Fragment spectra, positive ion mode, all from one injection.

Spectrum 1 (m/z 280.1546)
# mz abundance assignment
248.1285 100 C14H18NO3+
280.1548 36 C15H22NO4+ precursor
262.1278 2
Assignment: Composition C15H22NO4+; not identified further. RT 4.5 min.

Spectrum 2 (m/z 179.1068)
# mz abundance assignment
179.1066 100 C11H15O2+ precursor
133.1013 41
119.0857 25 C9H11+
161.0963 24 C11H13O+
137.0963 23 C9H13O+
105.0700 21 C8H9+
151.1119 21 C10H15O+
95.0493 17 C6H7O+
133.0650 15 C9H9O+
121.0650 14 C8H9O+
107.0856 13 C8H11+
161.0599 13
91.0543 11 C7H7+
109.0649 10 C7H9O+
Assignment: Composition C11H15O2+; not identified further. RT 4.5 min.

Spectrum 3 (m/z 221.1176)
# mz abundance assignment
87.0442 100 C4H7O2+
221.1164 49 C13H17O3+ precursor
163.0755 26 C10H11O2+
179.1068 22 C11H15O2+
161.0963 19 C11H13O+
203.1066 17 C13H15O2+
175.1118 16 C12H15O+
133.1013 11
105.0700 9 C8H9+
203.0700 9
119.0857 9 C9H11+
161.1327 9
135.0806 8 C9H11O+
175.0274 7
Assignment: Composition C13H17O3+; not identified further. RT 4.5 min.

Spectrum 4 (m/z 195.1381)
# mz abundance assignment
195.1378 100 C12H19O2+ precursor
137.0962 70 C9H13O+
177.1274 63 C12H17O+
135.1169 48 C10H15+
149.0963 43 C10H13O+
159.1169 40 C12H15+
107.0856 39 C8H11+
119.0856 32 C9H11+
93.0700 32 C7H9+
135.0806 27 C9H11O+
121.0649 24 C8H9O+
149.1326 23 C11H17+
133.1012 21
177.0912 20
Assignment: Composition C12H19O2+; not identified further. RT 4.5 min.

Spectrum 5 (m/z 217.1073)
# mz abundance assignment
155.0704 100 C8H11O3+
173.0811 94 C8H13O4+
217.1072 75 C10H17O5+ precursor
111.0442 62 C6H7O2+
129.0547 25 C6H9O3+
83.0494 18 C5H7O+
101.0598 15 C5H9O2+
199.0965 12 C10H15O4+
89.0598 12 C4H9O2+
87.0442 10 C4H7O2+
139.0755 10 C8H11O2+
99.0441 9 C5H7O2+
167.0706 7 C9H11O3+
127.0754 6 C7H11O2+
Assignment: Composition C10H17O5+; not identified further. RT 4.5 min.

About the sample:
Source given for the study: environmental samples
MS platform: Q Exactive
Material: aerosol filter extract
Data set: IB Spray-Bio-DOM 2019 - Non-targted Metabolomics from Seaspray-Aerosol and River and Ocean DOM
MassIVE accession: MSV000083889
